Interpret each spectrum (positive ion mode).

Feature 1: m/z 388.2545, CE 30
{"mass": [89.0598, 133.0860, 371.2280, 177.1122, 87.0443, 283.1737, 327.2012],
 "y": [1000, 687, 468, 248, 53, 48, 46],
 "assignment": ["C4H9O2+", "C6H13O3+", "C16H35O9+", "C8H17O4+", "C4H7O2+", "", "C14H31O8+"]}
What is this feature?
C16H34O9, seen as [M+NH4]+; assigned to Octaethylene glycol, OCCOCCOCCOCCOCCOCCOCCOCCO. Confidence 0.92. Retention 91 s.
Candidates for C16H34O9 [M+NH4]+, with the chance of each: Octaethylene glycol, OCCOCCOCCOCCOCCOCCOCCOCCO, p=92%; none of these, p=8%

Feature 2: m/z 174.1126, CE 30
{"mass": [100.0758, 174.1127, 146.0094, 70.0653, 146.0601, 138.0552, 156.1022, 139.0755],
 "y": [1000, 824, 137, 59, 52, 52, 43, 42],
 "assignment": ["C5H10NO+", "C8H16NO3+ precursor", "", "C4H8N+", "", "", "C8H14NO2+", "C8H11O2+"]}
Identity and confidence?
Ion C8H16NO3+, likely [M+H]+ of C8H15NO3; structure open. Confidence 0.88. Retention 98 s.

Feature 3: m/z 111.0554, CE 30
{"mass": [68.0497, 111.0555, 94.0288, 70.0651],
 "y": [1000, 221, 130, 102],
 "assignment": ["C4H6N+", "C5H7N2O+ precursor", "C5H4NO+", ""]}
What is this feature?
Ion C5H7N2O+, likely [M+H]+ of C5H6N2O; structure open. Confidence 0.92. Retention 89 s.
Candidates for C5H6N2O [M+H]+, with the chance of each: 2,4-diazabicyclo[3.2.0]hept-6-en-3-one, O=C1NC2C=CC2N1, p=9%; 1H-Pyrrole-2-carboxamide, NC(=O)c1ccc[nH]1, p=7%; 1,3-dihydro-1,3-diazepin-2-one, O=C1NC=CC=CN1, p=6%; pyrrole-1-carboxamide, NC(=O)n1cccc1, p=5%; 4-methylidene-1H-pyrimidin-2-one, C=C1C=CNC(=O)N1, p=5%; none of these, p=68%

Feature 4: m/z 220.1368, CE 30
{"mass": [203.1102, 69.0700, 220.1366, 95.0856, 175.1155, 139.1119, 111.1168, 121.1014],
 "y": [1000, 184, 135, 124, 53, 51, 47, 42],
 "assignment": ["C10H19O2S+", "C5H9+", "C10H22NO2S+ precursor", "C7H11+", "C9H19OS+", "C9H15O+", "C8H15+", "C9H13+"]}
Which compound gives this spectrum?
Ion formula C10H22NO2S+; adduct and structure open. Confidence 0.94. Retention 96 s.

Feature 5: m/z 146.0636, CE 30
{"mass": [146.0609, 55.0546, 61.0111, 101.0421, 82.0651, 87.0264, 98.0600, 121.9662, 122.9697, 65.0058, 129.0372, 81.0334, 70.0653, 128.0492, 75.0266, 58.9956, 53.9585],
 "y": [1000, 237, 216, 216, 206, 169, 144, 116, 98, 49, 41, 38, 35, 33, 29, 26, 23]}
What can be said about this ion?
Unknown. Retention 100 s.

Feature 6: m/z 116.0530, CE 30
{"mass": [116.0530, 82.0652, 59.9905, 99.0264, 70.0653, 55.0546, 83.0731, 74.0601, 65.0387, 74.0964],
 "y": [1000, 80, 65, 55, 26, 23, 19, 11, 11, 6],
 "assignment": ["C5H10NS+ precursor", "C5H8N+", "CH2NS+", "C5H7S+", "C4H8N+", "C4H7+", "", "", "C5H5+", ""]}
What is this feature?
Ion formula C5H10NS+; adduct and structure open. Confidence 1.00. Retention 92 s.

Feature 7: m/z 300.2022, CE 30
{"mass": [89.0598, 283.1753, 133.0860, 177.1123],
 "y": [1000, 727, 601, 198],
 "assignment": ["C4H9O2+", "C12H27O7+", "C6H13O3+", ""]}
Which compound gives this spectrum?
C12H26O7, seen as [M+NH4]+; assigned to Hexaethylene glycol, OCCOCCOCCOCCOCCOCCO. Confidence 0.95. Retention 87 s.
Candidates for C12H26O7 [M+NH4]+, with the chance of each: Hexaethylene glycol, OCCOCCOCCOCCOCCOCCO, p=95%; none of these, p=5%

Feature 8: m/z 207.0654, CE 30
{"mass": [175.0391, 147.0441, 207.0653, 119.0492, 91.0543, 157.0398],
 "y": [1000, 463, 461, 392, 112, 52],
 "assignment": ["C10H7O3+", "C9H7O2+", "C11H11O4+ precursor", "C8H7O+", "C7H7+", ""]}
Annotation?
Ion formula C11H11O4+; adduct and structure open. Likely class: Cinnamic acids and derivatives. Confidence 1.00. Retention 94 s.

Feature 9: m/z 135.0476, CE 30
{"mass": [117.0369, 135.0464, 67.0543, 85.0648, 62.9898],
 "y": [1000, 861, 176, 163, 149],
 "assignment": ["C5H9OS+", "C5H11O2S+ precursor", "C5H7+", "C5H9O+", "CH3OS+"]}
Which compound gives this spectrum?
Ion C5H11O2S+, likely [M+H]+ of C5H10O2S; structure open. Confidence 0.97. Retention 99 s.

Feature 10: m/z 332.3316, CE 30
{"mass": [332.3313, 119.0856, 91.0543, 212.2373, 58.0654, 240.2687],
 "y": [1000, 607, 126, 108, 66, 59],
 "assignment": ["C23H42N+ precursor", "C9H11+", "C7H7+", "C14H30N+", "C3H8N+", "C16H34N+"]}
What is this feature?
Best ion formula, uncertain: C23H42N+. Confidence 0.79. Retention 90 s.

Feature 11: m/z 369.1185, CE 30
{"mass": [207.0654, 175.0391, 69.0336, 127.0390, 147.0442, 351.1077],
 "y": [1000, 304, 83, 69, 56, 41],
 "assignment": ["C11H11O4+", "C10H7O3+", "C4H5O+", "C6H7O3+", "C9H7O2+", "C17H19O8+"]}
Best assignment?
Ion formula C17H21O9+; adduct and structure open. Confidence 1.00. Retention 91 s.

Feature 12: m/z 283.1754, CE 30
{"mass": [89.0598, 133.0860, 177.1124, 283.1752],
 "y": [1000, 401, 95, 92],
 "assignment": ["C4H9O2+", "C6H13O3+", "C8H17O4+", "C12H27O7+ precursor"]}
Annotation?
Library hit: Hexaethylene glycol; C12H26O7; [M+H]+; OCCOCCOCCOCCOCCOCCO. Co-elutes with scan 7, which gives this ion as a fragment: possibly formed in the source. Retention 88 s.

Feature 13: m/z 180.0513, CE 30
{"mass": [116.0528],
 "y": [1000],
 "assignment": ["C5H10NS+"]}
What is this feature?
Ion C6H14NOS2+, likely [M+H]+ of C6H13NOS2; structure open. Confidence 0.99. Retention 93 s.

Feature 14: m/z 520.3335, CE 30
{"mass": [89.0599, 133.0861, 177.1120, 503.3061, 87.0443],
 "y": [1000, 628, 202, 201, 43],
 "assignment": ["C4H9O2+", "C6H13O3+", "C8H17O4+", "C22H47O12+", "C4H7O2+"]}
Which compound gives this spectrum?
Level 2: undecaethylene glycol | C22H46O12 | [M+NH4]+ | OCCOCCOCCOCCOCCOCCOCCOCCOCCOCCOCCO. Retention 99 s.

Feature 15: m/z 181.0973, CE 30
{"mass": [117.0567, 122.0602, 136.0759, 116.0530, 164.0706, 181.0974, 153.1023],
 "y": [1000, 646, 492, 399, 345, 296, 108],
 "assignment": ["C8H7N+•", "C7H8NO+", "C8H10NO+", "", "C9H10NO2+", "C9H13N2O2+ precursor", "C8H13N2O+"]}
Identity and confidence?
Ion formula C9H13N2O2+; adduct and structure open. Confidence 0.99. Retention 93 s.

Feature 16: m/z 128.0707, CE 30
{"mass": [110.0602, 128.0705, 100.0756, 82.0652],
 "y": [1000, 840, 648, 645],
 "assignment": ["C6H8NO+", "C6H10NO2+ precursor", "C5H10NO+", "C5H8N+"]}
Which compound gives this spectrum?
Ion formula C6H10NO2+; adduct and structure open. Confidence 0.99. Retention 90 s.

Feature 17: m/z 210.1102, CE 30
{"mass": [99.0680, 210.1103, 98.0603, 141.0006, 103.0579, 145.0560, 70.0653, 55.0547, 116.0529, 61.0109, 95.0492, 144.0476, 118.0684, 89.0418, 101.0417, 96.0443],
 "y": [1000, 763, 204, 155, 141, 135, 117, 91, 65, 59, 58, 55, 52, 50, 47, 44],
 "assignment": ["", "C9H17NNaO3+ precursor", "C5H8NO+", "", "", "", "C4H8N+", "C4H7+", "", "", "C6H7O+", "", "", "", "", "C5H6NO+"]}
Annotation?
Ion formula C9H17NNaO3+; adduct and structure open. Another ion of the same compound would help confirm this. Confidence 0.97. Retention 98 s.

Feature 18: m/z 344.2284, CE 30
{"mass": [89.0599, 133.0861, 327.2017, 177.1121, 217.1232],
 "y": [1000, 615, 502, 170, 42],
 "assignment": ["C4H9O2+", "C6H13O3+", "C14H31O8+", "C8H17O4+", ""]}
What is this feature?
C14H30O8, seen as [M+NH4]+; assigned to heptaethylene glycol, OCCOCCOCCOCCOCCOCCOCCO. Confidence 0.96. Retention 89 s.
Candidates for C14H30O8 [M+NH4]+, with the chance of each: heptaethylene glycol, OCCOCCOCCOCCOCCOCCOCCO, p=96%; none of these, p=4%

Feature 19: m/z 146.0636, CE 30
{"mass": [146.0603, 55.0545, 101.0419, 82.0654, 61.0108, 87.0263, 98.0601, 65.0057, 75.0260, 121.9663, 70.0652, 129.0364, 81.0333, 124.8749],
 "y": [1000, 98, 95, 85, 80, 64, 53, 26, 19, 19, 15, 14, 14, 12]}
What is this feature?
Not annotated. Retention 97 s.

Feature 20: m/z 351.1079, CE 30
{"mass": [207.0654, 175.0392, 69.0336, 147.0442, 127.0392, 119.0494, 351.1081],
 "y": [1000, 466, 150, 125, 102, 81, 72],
 "assignment": ["C11H11O4+", "C10H7O3+", "C4H5O+", "C9H7O2+", "C6H7O3+", "C8H7O+", "C17H19O8+ precursor"]}
Best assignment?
Ion formula C17H19O8+; adduct and structure open. Confidence 1.00. Retention 89 s.

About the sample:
Organism or sample type: Arabidopsis thaliana
Mass spectrometer: Thermo Q Exactive HF hybrid Orbitrap
Sample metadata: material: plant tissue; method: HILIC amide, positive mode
Project: Arabidopsis Nit1 knockout metabolomics
